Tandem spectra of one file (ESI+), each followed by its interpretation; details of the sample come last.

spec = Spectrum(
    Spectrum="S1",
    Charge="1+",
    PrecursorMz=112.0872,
    peaks={112.087: (31, "C5H10N3+ precursor"), 110.072: 4, 96.064: 7, 95.061: (100, "C5H7N2+ (loss of NH3)"), 83.061: (8, "C4H7N2+ (loss of CH3N)"), 79.018: 3, 68.050: 3, 56.965: 2}
)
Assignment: [M+H]+ of C5H9N3: Histamine, NCCc1c[nH]cn1. Class: Organonitrogen compounds. Estimated probability 0.96. Retention 0.2 min.
Structure candidates for C5H9N3 [M+H]+, most likely first: Histamine, NCCc1c[nH]cn1 (96%); something else (4%)

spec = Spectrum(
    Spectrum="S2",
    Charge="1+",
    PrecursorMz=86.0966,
    peaks={86.097: (100, "C5H12N+ precursor"), 70.074: 6, 70.065: (4, "C4H8N+ (loss of CH4)"), 69.070: (98, "C5H9+ (loss of NH3)"), 69.034: 8, 67.055: 3, 58.066: (9, "C3H8N+ (loss of C2H4)"), 57.058: 24, 56.050: (8, "C3H6N+ (loss of C2H6)"), 53.003: 6}
)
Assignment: Composition C5H12N+; not identified further. Estimated probability 1.00. Retention 0.3 min.

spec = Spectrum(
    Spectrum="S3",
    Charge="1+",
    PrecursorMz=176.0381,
    peaks={176.038: (75, "C6H10NO3S+ precursor"), 159.077: 13, 158.093: 14, 158.027: (7, "C6H8NO2S+ (loss of H2O)"), 148.043: (28, "C5H10NO2S+ (loss of CO)"), 137.046: 23, 132.012: (7, "C4H6NO2S+ (loss of C2H4O)"), 131.036: 6, 131.017: (7, "C5H7O2S+ (loss of CH3NO)"), 130.098: 17, 130.033: (100, "C5H8NOS+ (loss of CH2O2)"), 116.071: (46, "C5H10NO2+ (loss of COS)"), 115.087: 4, 113.071: 9, 112.087: 5, 112.022: (30, "C5H6NS+ (loss of CH2O2 + H2O)"), 105.001: (20, "C3H5O2S+ (loss of C3H5NO)"), 104.017: (4, "C3H6NOS+ (loss of C3H4O2)"), 102.037: (11, "C4H8NS+ (loss of C2H2O3)"), 86.990: (14, "C3H3OS+ (loss of C3H7NO2)"), 86.006: (33, "C3H4NS+ (loss of C3H6O3)"), 84.045: (78, "C4H6NO+ (loss of C2H4O2S)"), 72.081: (4, "C4H10N+ (loss of C2O3S)"), 72.045: (9, "C3H6NO+ (loss of C3H4O2S)"), 71.069: 6, 70.065: (76, "C4H8N+ (loss of C2H2O3S)"), 60.056: 49, 58.995: (11, "C2H3S+ (loss of C4H7NO3)")}
)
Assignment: Composition C6H10NO3S+; not identified further. Class: Carboxylic acids and derivatives. Estimated probability 0.99. Retention 0.4 min.

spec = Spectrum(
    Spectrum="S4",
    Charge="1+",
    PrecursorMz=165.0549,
    peaks={165.055: (4, "C9H9O3+ precursor"), 148.004: 4, 147.044: (17, "C9H7O2+ (loss of H2O)"), 143.997: 6, 142.967: 3, 126.022: 27, 125.987: 3, 124.048: 7, 123.044: (100, "C7H7O2+ (loss of C2H2O)"), 121.065: 3, 121.012: 4, 120.981: 7, 120.081: 9, 120.053: 3, 119.050: (36, "C8H7O+ (loss of CH2O2)"), 108.012: 5, 103.054: 3, 102.970: 18, 95.049: (26, "C6H7O+ (loss of C3H2O2)"), 91.054: (6, "C7H7+ (loss of C2H2O3)"), 84.960: 85, 74.024: 3, 62.982: 4}
)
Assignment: Composition C9H9O3+; not identified further. Estimated probability 1.00. Retention 0.4 min.

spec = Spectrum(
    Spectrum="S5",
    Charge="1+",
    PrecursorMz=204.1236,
    peaks={204.124: (36, "C9H18NO4+ precursor"), 145.050: (16, "C6H9O4+ (*CC(CC(=O)O)OC(C)=O)"), 144.102: (3, "C7H14NO2+ (loss of C2H4O2)"), 129.139: 11, 112.112: 10, 86.032: 4, 85.029: (100, "C4H5O2+ acylcarnitine marker"), 60.081: (16, "C3H10N+ protonated trimethylamine")}
)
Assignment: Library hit: Acetylcarnitine; C9H18NO4; [M]+; CC(=O)OC(CC(=O)O)C[N+](C)(C)C. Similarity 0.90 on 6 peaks. Retention 0.5 min.

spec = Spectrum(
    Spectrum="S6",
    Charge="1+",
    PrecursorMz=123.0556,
    peaks={123.056: (100, "C6H7N2O+ precursor"), 97.029: 1, 96.044: (4, "C5H6NO+ (loss of HCN)"), 95.049: 2, 88.023: 32, 81.014: 1, 80.050: (10, "C5H6N+ (loss of HNCO)"), 79.018: (53, "C5H3O+ (loss of CH4N2)"), 70.013: 8, 56.965: 18}
)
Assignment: Likely formula C6H6N2O ([M+H]+, ion C6H7N2O+). Estimated probability 0.97. Retention 0.5 min.
Structure candidates for C6H6N2O [M+H]+, most likely first: Nicotinamide, NC(=O)c1cccnc1 (42%); something else (58%)

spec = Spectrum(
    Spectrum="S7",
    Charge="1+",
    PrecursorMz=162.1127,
    peaks={162.113: (100, "C7H16NO3+ precursor"), 143.997: 2, 139.983: 5, 125.987: 1, 123.056: 1, 120.981: 2, 116.967: 2, 116.071: 1, 104.043: 1, 103.039: (27, "C4H7O3+ (loss of C3H9N)"), 102.970: 5, 102.092: (7, "C5H12NO+ (loss of C2H4O2)"), 100.025: 1, 98.060: 1, 85.029: (6, "C4H5O2+ (loss of C3H11NO)"), 84.960: 23, 80.945: 1, 60.081: (20, "C3H10N+ (loss of C4H6O3)")}
)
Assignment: Composition C7H16NO3+; not identified further. Estimated probability 1.00. Retention 0.6 min.

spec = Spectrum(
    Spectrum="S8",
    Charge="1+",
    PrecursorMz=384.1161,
    peaks={384.116: (11, "C14H18N5O8+ precursor"), 253.077: 10, 252.073: (100, "C9H10N5O4+ (*n1cnc2c(NC(CC(=O)O)C(=O)O)ncnc21)"), 234.062: 7, 206.068: (6, "C8H8N5O2+ (loss of C6H10O6)"), 192.052: (6, "C7H6N5O2+ (loss of C7H12O6)"), 188.057: (4, "C8H6N5O+ (loss of C6H12O7)"), 162.078: (10, "C7H8N5+"), 136.062: (8, "C5H6N5+ protonated adenine"), 70.065: 2}
)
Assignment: Neutral formula C14H17N5O8 ([M+H]+); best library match S-N6-succinyladenosine, SMILES O=C(O)CC(Nc1ncnc2c1ncn2C1OC(CO)C(O)C1O)C(=O)O. Compound class: Nucleosides, nucleotides, and analogues / Purine nucleosides. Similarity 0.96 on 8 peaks. Retention 0.6 min.

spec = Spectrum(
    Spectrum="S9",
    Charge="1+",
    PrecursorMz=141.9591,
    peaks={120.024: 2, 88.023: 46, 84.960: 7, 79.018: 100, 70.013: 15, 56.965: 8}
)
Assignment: No confident match or formula. Retention 0.7 min.

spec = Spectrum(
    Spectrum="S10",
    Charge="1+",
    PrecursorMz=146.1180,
    peaks={146.118: (4, "C7H16NO2+ precursor"), 131.054: 2, 130.087: (22, "C6H12NO2+ (loss of CH4)"), 130.050: 66, 130.009: 2, 129.139: 3, 128.951: 5, 128.071: 3, 124.015: 3, 123.965: 7, 120.024: 2, 118.066: 3, 112.112: 6, 102.055: (15, "C4H8NO2+ (loss of C3H8)"), 101.071: 5, 100.112: (7, "C6H14N+ (loss of CH2O2)"), 100.076: 3, 97.008: 5, 88.953: 4, 87.100: 5, 87.044: 3, 86.097: (72, "C5H12N+ (loss of C2H4O2)"), 84.081: (52, "C5H10N+ (loss of C2H6O2)"), 84.045: (100, "C4H6NO+ (loss of C3H10O)"), 83.013: 2, 75.092: 2, 72.081: (23, "C4H10N+ (loss of C3H6O2)"), 56.050: 2}
)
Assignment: Composition C7H16NO2+; not identified further. Estimated probability 1.00. Retention 0.8 min.

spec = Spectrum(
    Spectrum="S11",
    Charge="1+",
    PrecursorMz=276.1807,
    peaks={276.181: (74, "C13H26NO5+ precursor"), 253.881: 17, 233.133: 13, 229.928: 13, 217.108: (9, "C10H17O5+ (loss of C3H9N)"), 215.902: 8, 213.941: 4, 213.923: 17, 211.941: 28, 211.931: 24, 197.892: 14, 193.931: 24, 188.925: 5, 172.953: 8, 145.050: (17, "C6H9O4+ (loss of C7H17NO)"), 131.975: 29, 115.965: 5, 115.076: (11, "C6H11O2+ (loss of C7H15NO3)"), 113.964: 58, 105.070: (4, "C8H9+ (loss of C5H17NO5)"), 103.039: (12, "C4H7O3+ (loss of C9H19NO2)"), 98.984: 15, 91.054: (5, "C7H7+ (loss of C6H19NO5)"), 90.977: 8, 86.032: 4, 85.029: (100, "C4H5O2+ (loss of C9H21NO3)"), 69.070: (4, "C5H9+"), 60.081: (12, "C3H10N+")}
)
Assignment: Fragments are those of a acylcarnitine. Mass fits CAR 6:0;O, C13H25NO5, as [M+H]+. Retention 0.9 min.

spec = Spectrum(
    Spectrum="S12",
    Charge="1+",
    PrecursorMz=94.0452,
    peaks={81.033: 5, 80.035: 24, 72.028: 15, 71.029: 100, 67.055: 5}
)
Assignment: Unknown. Retention 1.0 min.

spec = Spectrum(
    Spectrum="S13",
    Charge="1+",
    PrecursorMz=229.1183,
    peaks={229.119: (12, "C10H17N2O4+ precursor"), 206.891: 3, 205.928: 4, 188.925: 3, 187.917: 4, 171.085: 9, 171.077: (5, "C7H11N2O3+ (loss of C3H6O)"), 170.082: (100, "C8H12NO3+ (loss of C2H5NO)"), 146.962: 3, 146.061: 3, 143.090: 3, 142.087: (10, "C7H12NO2+ (loss of C3H5NO2)"), 130.050: (21, "C5H8NO3+ (loss of C5H9NO)"), 128.951: 7, 124.076: (9, "C7H10NO+ (loss of C3H7NO3)"), 116.071: (25, "C5H10NO2+ (loss of C5H7NO2)"), 113.964: 2, 112.051: 3, 100.076: (11, "C5H10NO+ (loss of C5H7NO3)"), 96.081: 3, 86.097: (20, "C5H12N+ (loss of C5H5NO4)"), 85.029: 3, 84.960: 3, 84.045: (22, "C4H6NO+ (loss of C6H11NO3)"), 72.081: (37, "C4H10N+ (loss of C6H7NO4)"), 70.066: (5, "C4H8N+ (loss of C6H9NO4)"), 58.066: 3}
)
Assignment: Composition C10H17N2O4+; not identified further. Estimated probability 0.99. Retention 1.1 min.
Structure candidates for C10H16N2O4 [M+H]+, most likely first: CC(=O)C=C(C)NC(CCC(N)=O)C(=O)O (in silico) (11%); something else (89%)

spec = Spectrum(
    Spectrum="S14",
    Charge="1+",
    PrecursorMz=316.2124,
    peaks={316.212: (35, "C16H30NO5+ precursor"), 128.108: 3, 123.117: (22, "C9H15+ (loss of C7H15NO5)"), 115.039: (4, "C5H7O3+"), 103.095: 5, 102.092: (100, "C5H12NO+"), 84.081: 3, 81.070: (5, "C6H9+"), 62.061: (6, "C2H8NO+")}
)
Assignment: Likely formula C16H29NO5 ([M+H]+, ion C16H30NO5+). Class: Fatty Acyls. Estimated probability 0.92. Retention 1.6 min.
Structure candidates for C16H29NO5 [M+H]+, most likely first: COC(=O)CCC(=O)OCCN1C(C)(C)CC(O)CC1(C)C (11%); CC1(C)CC(OC(=O)CCCC(=O)O)CC(C)(C)N1CCO (in silico) (3%); COC(=O)CCC(=O)OC1CC(C)(C)N(CCO)C(C)(C)C1 (in silico) (3%); something else (83%)

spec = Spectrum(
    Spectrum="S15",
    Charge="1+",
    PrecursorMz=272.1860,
    peaks={272.186: (84, "C14H26NO4+ precursor"), 232.929: 3, 140.144: (10, "C9H18N+ (loss of C5H8O4)"), 124.121: 2, 123.117: (26, "C9H15+ (loss of C5H11NO4)"), 115.039: (6, "C5H7O3+ (loss of C9H19NO)"), 84.081: (7, "C5H10N+ (loss of C9H16O4)"), 81.070: (9, "C6H9+ (loss of C8H17NO4)"), 59.069: 4, 58.066: (100, "C3H8N+")}
)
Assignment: Likely formula C14H25NO4 ([M+H]+, ion C14H26NO4+). Estimated probability 0.97. Retention 1.8 min.
Structure candidates for C14H25NO4 [M+H]+, most likely first: COC(=O)CCC(=O)OC1CC(C)(C)NC(C)(C)C1 (25%); CC1(C)CC(OC(=O)CCCC(=O)O)CC(C)(C)N1 (23%); CC(CC(=O)OC1CC(C)(C)NC(C)(C)C1)C(=O)O (4%); something else (48%)

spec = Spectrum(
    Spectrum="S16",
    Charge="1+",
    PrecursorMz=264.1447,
    peaks={207.066: 22, 195.969: 8, 190.964: 6, 172.952: 12, 154.942: 5, 144.102: 2, 135.004: 2, 123.117: 2, 122.072: 13, 120.081: 2, 105.034: (7, "C7H5O+ (loss of C4H17NO5)"), 102.092: (8, "C5H12NO+ (loss of C6H10O5)"), 85.029: (100, "C4H5O2+ (loss of C7H17NO4)"), 60.081: (6, "C3H10N+")}
)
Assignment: Lipid: CAR 4:0;O2 (C11H21NO6, [M+H]+). The places of the oxygens and of any double bond are not determined. Retention 1.8 min.

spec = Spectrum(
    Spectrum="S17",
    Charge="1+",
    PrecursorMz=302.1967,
    peaks={302.197: (77, "C15H28NO5+ precursor"), 285.098: 5, 256.882: 13, 255.919: 6, 243.123: (11, "C12H19O5+ (loss of C3H9N)"), 237.909: 12, 226.894: 2, 159.102: (6, "C8H15O3+ (loss of C7H13NO2)"), 145.050: (6, "C6H9O4+ (loss of C9H19NO)"), 144.102: 2, 141.092: (4, "C8H13O2+ (loss of C7H15NO3)"), 100.084: 5, 99.081: (100, "C6H11O+"), 90.977: 2, 86.097: 2, 85.029: (16, "C4H5O2+"), 84.960: 15, 82.074: 2, 81.070: (43, "C6H9+"), 70.065: 2, 60.081: (11, "C3H10N+")}
)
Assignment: Likely formula C15H27NO5 ([M+H]+, ion C15H28NO5+). Estimated probability 0.91. Retention 1.9 min.
Structure candidates for C15H27NO5 [M+H]+, most likely first: CC1CCCC(CC(=O)OC(CC(=O)[O-])C[N+](C)(C)C)O1 (in silico) (12%); CCC1CCC(CC(=O)OC(CC(=O)[O-])C[N+](C)(C)C)O1 (in silico) (3%); something else (85%)

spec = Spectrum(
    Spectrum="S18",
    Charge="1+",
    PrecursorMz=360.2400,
    peaks={360.239: (100, "C18H34NO6+ precursor"), 260.149: (6, "C12H22NO5+ (loss of C6H12O)"), 220.118: (3, "C9H18NO5+ (loss of C9H16O)"), 172.133: (4, "C9H18NO2+ (loss of C9H16O4)"), 159.065: (27, "C7H11O4+"), 147.121: 6, 146.118: (83, "C7H16NO2+"), 129.103: 5, 124.121: 2, 123.117: (27, "C9H15+"), 120.081: (8, "C8H10N+"), 115.039: (5, "C5H7O3+"), 110.072: 3, 106.087: (9, "C4H12NO2+"), 103.095: 4, 102.092: (67, "C5H12NO+"), 99.044: (5, "C5H7O2+"), 86.097: (5, "C5H12N+"), 84.081: (9, "C5H10N+"), 84.045: 2, 81.070: (7, "C6H9+"), 72.081: (6, "C4H10N+"), 70.065: (14, "C4H8N+"), 62.061: (13, "C2H8NO+")}
)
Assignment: Likely formula C18H33NO6 ([M+H]+, ion C18H34NO6+). Estimated probability 0.97. Retention 2.0 min.
Structure candidates for C18H33NO6 [M+H]+, most likely first: COC(=O)CCC(=O)OC1CC(C)(C)N(OCC(C)(C)O)C(C)(C)C1 (4%); CC(C)(O)CON1C(C)(C)CC(OC(=O)CCCC(=O)O)CC1(C)C (3%); CC1(C)CC(O)CC(C)(C)N1CCOCCOC(=O)CCCC(=O)O (in silico) (3%); something else (90%)

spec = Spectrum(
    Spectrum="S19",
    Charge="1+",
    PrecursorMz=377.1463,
    peaks={377.146: (92, "C17H21N4O6+ precursor"), 359.135: (3, "C17H19N4O5+ (loss of H2O)"), 244.092: 15, 243.088: 100, 216.077: (6, "C11H10N3O2+ (loss of C6H11NO4)"), 200.083: (3, "C11H10N3O+ (loss of C6H11NO5)"), 172.087: (8, "C10H10N3+"), 129.103: 3, 99.044: (9, "C5H7O2+"), 86.097: 3, 81.034: (4, "C5H5O+"), 75.044: (3, "C3H7O2+"), 73.029: (3, "C3H5O2+"), 71.049: (5, "C4H7O+"), 70.065: 4, 69.034: (10, "C4H5O+"), 61.029: (2, "C2H5O2+"), 57.034: (8, "C3H5O+")}
)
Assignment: Putatively Riboflavin (C17H20N4O6, [M+H]+): Cc1cc2nc3c(=O)[nH]c(=O)nc-3n(CC(O)C(O)C(O)CO)c2cc1C Regioisomers cannot be ruled out by MS2. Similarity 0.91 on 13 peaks. Retention 2.0 min.

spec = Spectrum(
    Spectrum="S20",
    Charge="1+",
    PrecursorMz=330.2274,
    peaks={330.228: (35, "C17H32NO5+ precursor"), 265.904: 3, 237.908: 4, 142.123: 3, 123.117: (28, "C9H15+"), 117.111: 7, 116.107: (100, "C6H14NO+"), 115.039: (7, "C5H7O3+"), 84.081: (7, "C5H10N+"), 81.070: (8, "C6H9+"), 76.076: (8, "C3H10NO+")}
)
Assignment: Likely formula C17H31NO5 ([M+H]+, ion C17H32NO5+). Estimated probability 0.96. Retention 2.1 min.
Structure candidates for C17H31NO5 [M+H]+, most likely first: COCCN1C(C)(C)CC(OC(=O)CCCC(=O)O)CC1(C)C (in silico) (9%); COCCN1C(C)(C)CC(OC(=O)CCC(=O)OC)CC1(C)C (in silico) (6%); something else (85%)

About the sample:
Source: Mus musculus
Acquired on: Q Exactive
Study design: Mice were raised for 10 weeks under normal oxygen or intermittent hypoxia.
Run details: material: aorta
Title: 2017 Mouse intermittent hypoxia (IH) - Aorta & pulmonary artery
